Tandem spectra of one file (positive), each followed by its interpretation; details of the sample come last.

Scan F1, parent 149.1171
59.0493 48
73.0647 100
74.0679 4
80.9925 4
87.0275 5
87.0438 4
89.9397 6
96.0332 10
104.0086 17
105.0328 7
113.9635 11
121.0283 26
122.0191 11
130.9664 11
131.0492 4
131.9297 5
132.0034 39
C7H17O3+; most likely C7H16O3 as [M+H]+. No structure assigned. Estimated probability 0.97. Retention 0.1 min.
Peak formulas, by exact mass: 87.0438 C4H7O2+; 73.0647 C4H9O+; 59.0493 C3H7O+

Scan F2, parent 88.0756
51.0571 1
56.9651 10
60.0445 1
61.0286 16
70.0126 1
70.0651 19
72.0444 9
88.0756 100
C4H10NO+; most likely C4H9NO as [M+H]+. No structure assigned. Estimated probability 0.96. Retention 0.2 min.
Ranked candidates for C4H9NO [M+H]+: Dimethylacetamide, CC(=O)N(C)C, p=0.19; Butyramide, CCCC(N)=O, p=0.11; 2-(1-Aziridinyl)ethanol, OCCN1CC1, p=0.10; Isobutyramide, CC(C)C(N)=O, p=0.07; N-ethylacetamide, CCNC(C)=O, p=0.03; something else, p=0.50
Peak formulas, by exact mass: 88.0756 C4H10NO+ precursor; 72.0444 C3H6NO+; 70.0651 C4H8N+; 60.0445 C2H6NO+

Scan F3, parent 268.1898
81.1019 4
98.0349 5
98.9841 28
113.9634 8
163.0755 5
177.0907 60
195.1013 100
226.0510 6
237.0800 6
Composition C15H26NO3+; not identified further. Estimated probability 0.99. Retention 0.2 min.
Peak formulas, by exact mass: 195.1013 C11H15O3+

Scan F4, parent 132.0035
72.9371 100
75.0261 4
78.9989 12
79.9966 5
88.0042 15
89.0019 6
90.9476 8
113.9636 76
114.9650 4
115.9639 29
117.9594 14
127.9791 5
No annotation. Retention 0.2 min.

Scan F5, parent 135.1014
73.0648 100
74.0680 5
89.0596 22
Composition C6H15O3+; not identified further. Estimated probability 1.00. Retention 0.4 min.
Peak formulas, by exact mass: 89.0596 C4H9O2+; 73.0648 C4H9O+

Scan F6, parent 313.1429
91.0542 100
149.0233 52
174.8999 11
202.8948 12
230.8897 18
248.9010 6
Benzyl butyl phthalate, CCCCOC(=O)c1ccccc1C(=O)OCc1ccccc1 or a close isomer (C19H20O4, [M+H]+). Class: Benzene and substituted derivatives. Estimated probability 0.98. Retention 0.4 min.
Ranked candidates for C19H20O4 [M+H]+: Benzyl butyl phthalate, CCCCOC(=O)c1ccccc1C(=O)OCc1ccccc1, p=0.47; something else, p=0.53
Peak formulas, by exact mass: 149.0233 C8H5O3+; 91.0542 C7H7+

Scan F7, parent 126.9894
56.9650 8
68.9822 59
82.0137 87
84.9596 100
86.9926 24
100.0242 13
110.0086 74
Unknown. Retention 1.0 min.

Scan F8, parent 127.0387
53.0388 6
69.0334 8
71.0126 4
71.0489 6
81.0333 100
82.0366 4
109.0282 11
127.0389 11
Composition C6H7O3+; not identified further. May be an in-source fragment. Estimated probability 1.00. Retention 1.2 min.
Peak formulas, by exact mass: 127.0389 C6H7O3+ precursor; 109.0282 C6H5O2+; 81.0333 C5H5O+; 71.0489 C4H7O+; 71.0126 C3H3O2+; 69.0334 C4H5O+; 53.0388 C4H5+

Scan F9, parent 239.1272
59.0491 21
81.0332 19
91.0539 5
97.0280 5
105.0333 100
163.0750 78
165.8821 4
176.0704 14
C13H19O4+; most likely C13H18O4 as [M+H]+. No structure assigned. Estimated probability 0.96. Retention 1.3 min.
Ranked candidates for C13H18O4 [M+H]+: 2-[2-(2-methoxyethoxy)ethoxy]-1-phenylethanone, COCCOCCOCC(=O)c1ccccc1, p=0.14; 1-(2-hydroxypropoxy)propan-2-yl benzoate, CC(O)COCC(C)OC(=O)c1ccccc1, p=0.09; something else, p=0.77
Peak formulas, by exact mass: 163.0750 C10H11O2+; 105.0333 C7H5O+; 97.0280 C5H5O2+; 91.0539 C7H7+; 81.0332 C5H5O+; 59.0491 C3H7O+

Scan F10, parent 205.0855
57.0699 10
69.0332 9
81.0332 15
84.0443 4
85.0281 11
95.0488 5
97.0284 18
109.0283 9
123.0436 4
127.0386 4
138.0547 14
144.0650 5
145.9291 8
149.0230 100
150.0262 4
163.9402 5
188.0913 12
Composition C12H13O3+; not identified further. Estimated probability 0.98. Retention 1.3 min.
Ranked candidates for C12H14O4 [M+H-H2O]+: Monobutyl phthalate, CCCCOC(=O)c1ccccc1C(=O)O, p=0.09; Diethyl phthalate, CCOC(=O)c1ccccc1C(=O)OCC, p=0.05; something else, p=0.86
Peak formulas, by exact mass: 149.0230 C8H5O3+; 127.0386 C6H7O3+; 123.0436 C7H7O2+; 109.0283 C6H5O2+; 97.0284 C5H5O2+; 95.0488 C6H7O+; 85.0281 C4H5O2+; 81.0332 C5H5O+; 69.0332 C4H5O+; 57.0699 C4H9+

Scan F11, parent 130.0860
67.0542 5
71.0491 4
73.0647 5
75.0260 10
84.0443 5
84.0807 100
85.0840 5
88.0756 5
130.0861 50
C6H12NO2+; most likely C6H11NO2 as [M+H]+. No structure assigned. Estimated probability 0.98. Retention 1.4 min.
Peak formulas, by exact mass: 130.0861 C6H12NO2+ precursor; 88.0756 C4H10NO+; 84.0807 C5H10N+; 84.0443 C4H6NO+; 73.0647 C4H9O+; 71.0491 C4H7O+; 67.0542 C5H7+

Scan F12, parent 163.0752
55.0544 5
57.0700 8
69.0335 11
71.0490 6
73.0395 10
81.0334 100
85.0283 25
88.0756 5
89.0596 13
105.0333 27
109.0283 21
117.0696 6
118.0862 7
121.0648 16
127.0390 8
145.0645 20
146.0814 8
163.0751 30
Composition C10H11O2+; not identified further. Estimated probability 0.98. Retention 1.5 min.
Peak formulas, by exact mass: 163.0751 C10H11O2+ precursor; 145.0645 C10H9O+; 121.0648 C8H9O+; 117.0696 C9H9+; 109.0283 C6H5O2+; 105.0333 C7H5O+; 85.0283 C4H5O2+; 81.0334 C5H5O+; 71.0490 C4H7O+; 69.0335 C4H5O+; 55.0544 C4H7+

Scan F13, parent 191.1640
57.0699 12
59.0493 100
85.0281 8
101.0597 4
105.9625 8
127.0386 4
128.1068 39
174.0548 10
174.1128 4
C10H23O3+; most likely C10H22O3 as [M+H]+. No structure assigned. Estimated probability 0.95. Retention 1.5 min.
Peak formulas, by exact mass: 101.0597 C5H9O2+; 59.0493 C3H7O+; 57.0699 C4H9+

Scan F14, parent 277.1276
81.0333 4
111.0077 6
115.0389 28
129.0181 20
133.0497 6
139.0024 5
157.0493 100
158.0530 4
[M+H]+ of Triethyl citrate (C12H20O7); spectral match. CCOC(=O)CC(O)(CC(=O)OCC)C(=O)OCC Regioisomers cannot be ruled out by MS2. Retention 1.5 min.
Peak formulas, by exact mass: 157.0493 C7H9O4+; 133.0497 C5H9O4+; 129.0181 C5H5O4+; 115.0389 C5H7O3+; 111.0077 C5H3O3+

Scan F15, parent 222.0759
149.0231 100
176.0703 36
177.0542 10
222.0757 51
Composition C11H12NO4+; not identified further. Estimated probability 1.00. Retention 1.7 min.
Peak formulas, by exact mass: 222.0757 C11H12NO4+ precursor; 177.0542 C10H9O3+; 176.0703 C10H10NO2+; 149.0231 C8H5O3+

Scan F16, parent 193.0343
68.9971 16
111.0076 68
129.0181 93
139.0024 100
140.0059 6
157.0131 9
Level 2: Citric acid | C6H8O7 | [M+H]+ | O=C(O)CC(O)(CC(=O)O)C(=O)O. Retention 1.7 min.
Peak formulas, by exact mass: 157.0131 C6H5O5+; 129.0181 C5H5O4+; 111.0076 C5H3O3+; 68.9971 C3HO2+

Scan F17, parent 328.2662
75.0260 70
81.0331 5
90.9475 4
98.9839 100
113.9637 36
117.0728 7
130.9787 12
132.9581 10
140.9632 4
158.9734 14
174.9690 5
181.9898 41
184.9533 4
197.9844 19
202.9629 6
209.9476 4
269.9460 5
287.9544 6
Unknown. Retention 1.7 min.

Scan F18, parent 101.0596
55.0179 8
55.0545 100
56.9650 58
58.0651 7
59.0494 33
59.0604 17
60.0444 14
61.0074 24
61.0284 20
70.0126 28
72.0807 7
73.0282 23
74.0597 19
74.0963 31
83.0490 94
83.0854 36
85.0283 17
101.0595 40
C5H9O2+; most likely C5H8O2 as [M+H]+. No structure assigned. Estimated probability 0.96. Retention 1.7 min.
Ranked candidates for C5H8O2 [M+H]+: Acetylacetone, CC(=O)CC(C)=O, p=0.25; 4-Oxopentanal, CC(=O)CCC=O, p=0.11; Glutaraldehyde, O=CCCCC=O, p=0.07; 5-valerolactone, O=C1CCCCO1, p=0.06; something else, p=0.51
Peak formulas, by exact mass: 101.0595 C5H9O2+ precursor; 85.0283 C4H5O2+; 83.0490 C5H7O+; 73.0282 C3H5O2+; 61.0284 C2H5O2+; 59.0494 C3H7O+; 55.0545 C4H7+; 55.0179 C3H3O+

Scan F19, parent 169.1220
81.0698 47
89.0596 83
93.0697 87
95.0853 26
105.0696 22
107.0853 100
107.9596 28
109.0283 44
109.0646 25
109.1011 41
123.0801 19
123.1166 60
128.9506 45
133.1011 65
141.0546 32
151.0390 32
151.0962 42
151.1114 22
C10H17O2+; most likely C10H16O2 as [M+H]+. No structure assigned. Estimated probability 0.91. Retention 1.8 min.
Peak formulas, by exact mass: 151.1114 C10H15O+; 133.1011 C10H13+; 123.1166 C9H15+; 123.0801 C8H11O+; 109.1011 C8H13+; 109.0646 C7H9O+; 107.0853 C8H11+; 105.0696 C8H9+; 95.0853 C7H11+; 93.0697 C7H9+; 81.0698 C6H9+

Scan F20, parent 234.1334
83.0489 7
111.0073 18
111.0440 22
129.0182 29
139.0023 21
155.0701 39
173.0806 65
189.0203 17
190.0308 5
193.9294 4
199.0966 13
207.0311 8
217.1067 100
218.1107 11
Composition C10H20NO5+; not identified further. Class: Carboxylic acids and derivatives. Estimated probability 1.00. Retention 1.8 min.
Peak formulas, by exact mass: 217.1067 C10H17O5+; 199.0966 C10H15O4+; 173.0806 C8H13O4+; 155.0701 C8H11O3+; 111.0440 C6H7O2+; 111.0073 C5H3O3+; 83.0489 C5H7O+

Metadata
The study covers: Aspergillaceae sp., Meruliaceae sp.
Acquired on: Q Exactive Plus
Study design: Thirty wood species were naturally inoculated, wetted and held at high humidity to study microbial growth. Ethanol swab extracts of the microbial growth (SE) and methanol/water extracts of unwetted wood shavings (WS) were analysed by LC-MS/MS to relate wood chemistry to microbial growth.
Material: unwetted wood shavings
Extract: 50/50 methanol/water
Study: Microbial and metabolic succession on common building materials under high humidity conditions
